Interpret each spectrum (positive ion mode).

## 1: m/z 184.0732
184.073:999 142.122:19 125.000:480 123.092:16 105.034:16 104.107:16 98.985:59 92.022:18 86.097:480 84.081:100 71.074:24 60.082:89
Main product ions: 125.000 C2H6O4P+, 98.985 H4O4P+, 86.097 C5H12N+, 84.081 C5H10N+, 60.082 C3H10N+. The ion is C5H15NO4P+. Observed at 16.5 min.

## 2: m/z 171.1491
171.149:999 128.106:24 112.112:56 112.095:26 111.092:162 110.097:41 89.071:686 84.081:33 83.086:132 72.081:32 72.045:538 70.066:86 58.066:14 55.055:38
Fragments: 111.092 C6H11N2+, 89.071 C3H9N2O+, 72.045 C3H6NO+. Likely formula C9H18N2O ([M+H]+, ion C9H19N2O+). Observed at 16.6 min.
Structure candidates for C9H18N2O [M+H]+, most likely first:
3-Cyclohexyl-1,1-dimethylurea, CN(C)C(=O)NC1CCCCC1 0.28
not listed 0.72

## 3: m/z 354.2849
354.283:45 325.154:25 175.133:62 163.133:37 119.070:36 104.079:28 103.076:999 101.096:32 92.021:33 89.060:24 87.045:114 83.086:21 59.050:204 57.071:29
Fragments: 175.133 C9H19O3+, 103.076 C5H11O2+, 87.045 C4H7O2+, 59.050 C3H7O+. Likely formula C17H36O6 ([M+NH4]+, ion C17H40NO6+). Class: Organooxygen compounds. Observed at 16.7 min.
Structure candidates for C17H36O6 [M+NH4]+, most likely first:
CCCCOCCOCCOCOCCOCCOCCCC 0.42
not listed 0.58

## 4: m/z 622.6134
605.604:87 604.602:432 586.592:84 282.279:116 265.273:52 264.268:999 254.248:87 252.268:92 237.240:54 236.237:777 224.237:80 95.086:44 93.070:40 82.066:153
Main product ions: 282.279 C18H36NO+, 224.237 C15H30N+, 95.086 C7H11+, 82.066 C5H8N+. Lipid: Cer 40:1;O2 (C40H79NO3, [M+H]+). Observed at 16.7 min.

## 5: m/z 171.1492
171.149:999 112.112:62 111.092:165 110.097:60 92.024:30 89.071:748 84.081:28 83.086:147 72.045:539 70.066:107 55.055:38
Main product ions: 112.112 C7H14N+, 111.092 C6H11N2+, 89.071 C3H9N2O+, 83.086 C6H11+, 72.045 C3H6NO+, 70.066 C4H8N+. Likely formula C9H18N2O ([M+H]+, ion C9H19N2O+). Observed at 16.7 min.
Structure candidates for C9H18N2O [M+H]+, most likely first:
3-Cyclohexyl-1,1-dimethylurea, CN(C)C(=O)NC1CCCCC1 0.28
not listed 0.72

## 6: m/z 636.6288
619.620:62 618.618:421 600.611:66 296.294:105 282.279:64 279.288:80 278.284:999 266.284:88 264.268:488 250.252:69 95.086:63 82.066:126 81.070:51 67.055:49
Fragment formulas: 600.611 C41H78NO+, 266.284 C18H36N+, 82.066 C5H8N+. ceramide; Cer 41:1;O2; C41H81NO3; [M+H]+. Observed at 16.8 min.

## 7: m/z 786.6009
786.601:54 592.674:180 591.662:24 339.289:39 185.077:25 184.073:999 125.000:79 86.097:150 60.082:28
Fragments: 184.073 C5H15NO4P+, 125.000 C2H6O4P+, 86.097 C5H12N+. Fragments are those of a phosphatidylcholine. Mass fits PC 36:2, C44H84NO8P, as [M+H]+. Observed at 16.8 min.

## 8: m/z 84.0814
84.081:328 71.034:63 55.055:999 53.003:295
The ion is C5H10N+. Observed at 16.8 min.

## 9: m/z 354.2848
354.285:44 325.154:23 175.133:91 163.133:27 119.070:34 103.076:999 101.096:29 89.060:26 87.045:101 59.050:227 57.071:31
Peaks explained: 103.076 C5H11O2+, 59.050 C3H7O+. Likely formula C17H36O6 ([M+NH4]+, ion C17H40NO6+). Class: Organooxygen compounds. Observed at 16.8 min.
Structure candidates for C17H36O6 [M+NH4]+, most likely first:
CCCCOCCOCCOCOCCOCCOCCCC 0.42
not listed 0.58

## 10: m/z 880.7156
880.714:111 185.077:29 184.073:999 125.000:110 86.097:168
Fragments: 184.073 C5H15NO4P+, 125.000 C2H6O4P+, 86.097 C5H12N+. ether phosphatidylcholine; PC O-44:4; C52H98NO7P; [M+H]+. Observed at 16.9 min.

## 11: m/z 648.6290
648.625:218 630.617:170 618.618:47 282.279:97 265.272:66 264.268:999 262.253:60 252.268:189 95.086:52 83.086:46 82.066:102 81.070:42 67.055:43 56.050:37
Main product ions: 282.279 C18H36NO+, 95.086 C7H11+, 82.066 C5H8N+. Head-group and chain ions give ceramide: Cer 18:1;O2/24:1, C42H81NO3, [M+H]+. Observed at 16.9 min.

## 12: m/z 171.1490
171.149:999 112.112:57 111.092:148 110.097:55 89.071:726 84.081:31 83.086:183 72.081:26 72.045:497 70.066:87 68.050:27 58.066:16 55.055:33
Fragments: 89.071 C3H9N2O+, 83.086 C6H11+, 72.045 C3H6NO+. Likely formula C9H18N2O ([M+H]+, ion C9H19N2O+). Observed at 16.9 min.
Structure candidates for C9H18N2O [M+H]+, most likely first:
3-Cyclohexyl-1,1-dimethylurea, CN(C)C(=O)NC1CCCCC1 0.28
not listed 0.72

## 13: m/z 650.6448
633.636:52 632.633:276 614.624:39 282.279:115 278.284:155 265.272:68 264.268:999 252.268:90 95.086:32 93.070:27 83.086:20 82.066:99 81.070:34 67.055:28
Fragments are those of a ceramide. Mass fits Cer 18:1;O2/24:0, C42H83NO3, as [M+H]+. Observed at 17.0 min.

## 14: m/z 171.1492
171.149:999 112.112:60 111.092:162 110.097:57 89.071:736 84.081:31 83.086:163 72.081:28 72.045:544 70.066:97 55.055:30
Fragments: 112.112 C7H14N+, 111.092 C6H11N2+, 89.071 C3H9N2O+, 83.086 C6H11+, 72.045 C3H6NO+, 70.066 C4H8N+. Likely formula C9H18N2O ([M+H]+, ion C9H19N2O+). Observed at 17.1 min.
Structure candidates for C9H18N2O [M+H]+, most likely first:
3-Cyclohexyl-1,1-dimethylurea, CN(C)C(=O)NC1CCCCC1 0.28
not listed 0.72

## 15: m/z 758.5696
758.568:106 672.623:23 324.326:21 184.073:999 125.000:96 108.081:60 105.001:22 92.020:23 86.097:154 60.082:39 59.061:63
Fragment formulas: 184.073 C5H15NO4P+, 125.000 C2H6O4P+, 108.081 C7H10N+, 86.097 C5H12N+. PC 34:2, C42H80NO8P, [M+H]+; phosphatidylcholine by its class-specific fragments. Observed at 17.1 min.

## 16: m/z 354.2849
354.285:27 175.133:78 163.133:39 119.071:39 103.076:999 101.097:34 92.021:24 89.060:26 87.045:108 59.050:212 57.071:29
Assigned ions: 103.076 C5H11O2+, 87.045 C4H7O2+, 59.050 C3H7O+. Likely formula C17H36O6 ([M+NH4]+, ion C17H40NO6+). Observed at 17.1 min.
Structure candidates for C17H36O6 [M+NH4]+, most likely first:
CCCCOCCOCCOCOCCOCCOCCCC 0.42
not listed 0.58

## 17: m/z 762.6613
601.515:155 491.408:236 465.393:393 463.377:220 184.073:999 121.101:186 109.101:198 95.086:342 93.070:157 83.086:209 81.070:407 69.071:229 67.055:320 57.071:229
Assigned ions: 95.086 C7H11+, 81.070 C6H9+, 67.055 C5H7+, 57.071 C4H9+. The ion is best explained as C47H88NO6+. Observed at 17.1 min.

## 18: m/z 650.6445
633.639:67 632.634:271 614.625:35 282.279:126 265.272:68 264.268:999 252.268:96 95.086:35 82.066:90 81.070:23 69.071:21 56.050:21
Fragments: 282.279 C18H36NO+, 82.066 C5H8N+. Level 3: Cer 18:1;O2/24:0 | C42H83NO3 | [M+H]+. Double-bond positions are not determined. Observed at 17.2 min.

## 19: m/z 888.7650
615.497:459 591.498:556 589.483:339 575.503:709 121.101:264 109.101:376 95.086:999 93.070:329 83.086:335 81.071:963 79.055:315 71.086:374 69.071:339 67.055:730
Fragments: 109.101 C8H13+, 95.086 C7H11+, 81.071 C6H9+, 67.055 C5H7+. Best ion formula, uncertain: C55H102NO7+. Observed at 17.2 min.

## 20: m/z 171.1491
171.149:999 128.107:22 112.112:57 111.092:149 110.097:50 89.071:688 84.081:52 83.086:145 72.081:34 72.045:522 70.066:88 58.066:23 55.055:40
Fragments: 111.092 C6H11N2+, 89.071 C3H9N2O+, 83.086 C6H11+, 72.045 C3H6NO+. Likely formula C9H18N2O ([M+H]+, ion C9H19N2O+). Observed at 17.2 min.
Structure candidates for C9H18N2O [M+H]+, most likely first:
3-Cyclohexyl-1,1-dimethylurea, CN(C)C(=O)NC1CCCCC1 0.28
not listed 0.72

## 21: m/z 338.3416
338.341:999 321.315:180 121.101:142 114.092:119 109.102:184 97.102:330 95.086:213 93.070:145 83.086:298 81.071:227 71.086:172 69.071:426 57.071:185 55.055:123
Main product ions: 97.102 C7H13+, 83.086 C6H11+, 69.071 C5H9+. The ion is C22H44NO+. May be an in-source fragment. Observed at 17.2 min.

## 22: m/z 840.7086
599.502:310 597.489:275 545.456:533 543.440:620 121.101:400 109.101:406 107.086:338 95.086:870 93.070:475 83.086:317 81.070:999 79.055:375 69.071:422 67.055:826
Main product ions: 109.101 C8H13+, 95.086 C7H11+, 93.070 C7H9+, 81.070 C6H9+, 69.071 C5H9+, 67.055 C5H7+. Lipid: TG 50:6 (C53H90O6, [M+NH4]+). Observed at 17.3 min.

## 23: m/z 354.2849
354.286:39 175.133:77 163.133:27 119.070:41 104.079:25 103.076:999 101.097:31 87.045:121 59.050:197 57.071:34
Likely formula C17H36O6 ([M+NH4]+, ion C17H40NO6+). Class: Organooxygen compounds. Observed at 17.3 min.
Structure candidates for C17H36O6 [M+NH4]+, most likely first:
CCCCOCCOCCOCOCCOCCOCCCC 0.42
not listed 0.58

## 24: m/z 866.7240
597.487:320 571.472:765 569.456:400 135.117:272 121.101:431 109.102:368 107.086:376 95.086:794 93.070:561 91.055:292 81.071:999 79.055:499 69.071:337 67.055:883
Assigned ions: 81.071 C6H9+, 67.055 C5H7+. [M+NH4]+ of TG 52:7, C55H92O6 (rule-based lipid annotation). Observed at 17.3 min.

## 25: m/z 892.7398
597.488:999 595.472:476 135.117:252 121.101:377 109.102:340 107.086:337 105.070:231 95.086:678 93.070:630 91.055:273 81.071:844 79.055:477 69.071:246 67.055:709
Assigned ions: 597.488 C39H65O4+, 81.071 C6H9+, 67.055 C5H7+. triacylglycerol; TG 54:8; C57H94O6; [M+NH4]+. Observed at 17.3 min.

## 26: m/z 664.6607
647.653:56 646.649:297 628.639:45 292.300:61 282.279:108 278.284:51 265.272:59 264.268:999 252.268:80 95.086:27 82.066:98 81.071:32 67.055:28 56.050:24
Level 3: Cer 18:1;O2/25:0 | C43H85NO3 | [M+H]+. Observed at 17.4 min.

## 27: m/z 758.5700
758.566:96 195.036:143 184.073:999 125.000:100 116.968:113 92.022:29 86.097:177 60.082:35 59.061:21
Fragment formulas: 184.073 C5H15NO4P+, 125.000 C2H6O4P+, 86.097 C5H12N+. PC 34:2, C42H80NO8P, [M+H]+; phosphatidylcholine by its class-specific fragments. Observed at 17.4 min.

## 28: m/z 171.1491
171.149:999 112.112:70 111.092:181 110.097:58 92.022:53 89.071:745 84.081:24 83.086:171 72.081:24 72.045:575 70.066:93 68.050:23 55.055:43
Fragments: 111.092 C6H11N2+, 89.071 C3H9N2O+, 72.045 C3H6NO+. Likely formula C9H18N2O ([M+H]+, ion C9H19N2O+). Observed at 17.4 min.
Structure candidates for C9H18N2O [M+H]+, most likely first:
3-Cyclohexyl-1,1-dimethylurea, CN(C)C(=O)NC1CCCCC1 0.28
not listed 0.72

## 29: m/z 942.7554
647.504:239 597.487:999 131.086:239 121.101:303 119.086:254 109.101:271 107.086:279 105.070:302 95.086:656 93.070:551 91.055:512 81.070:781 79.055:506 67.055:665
Peaks explained: 95.086 C7H11+, 81.070 C6H9+, 67.055 C5H7+. Level 3: TG 58:11 | C61H96O6 | [M+NH4]+. Observed at 17.4 min.

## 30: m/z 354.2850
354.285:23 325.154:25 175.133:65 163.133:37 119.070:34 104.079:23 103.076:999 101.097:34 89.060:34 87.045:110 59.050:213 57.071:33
Fragment formulas: 175.133 C9H19O3+, 103.076 C5H11O2+, 87.045 C4H7O2+, 59.050 C3H7O+. Likely formula C17H36O6 ([M+NH4]+, ion C17H40NO6+). Class: Organooxygen compounds. Observed at 17.4 min.
Structure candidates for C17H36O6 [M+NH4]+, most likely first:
CCCCOCCOCCOCOCCOCCOCCCC 0.42
not listed 0.58

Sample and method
Organism or sample type: Homo sapiens
Instrument: Q-Exactive MS
Study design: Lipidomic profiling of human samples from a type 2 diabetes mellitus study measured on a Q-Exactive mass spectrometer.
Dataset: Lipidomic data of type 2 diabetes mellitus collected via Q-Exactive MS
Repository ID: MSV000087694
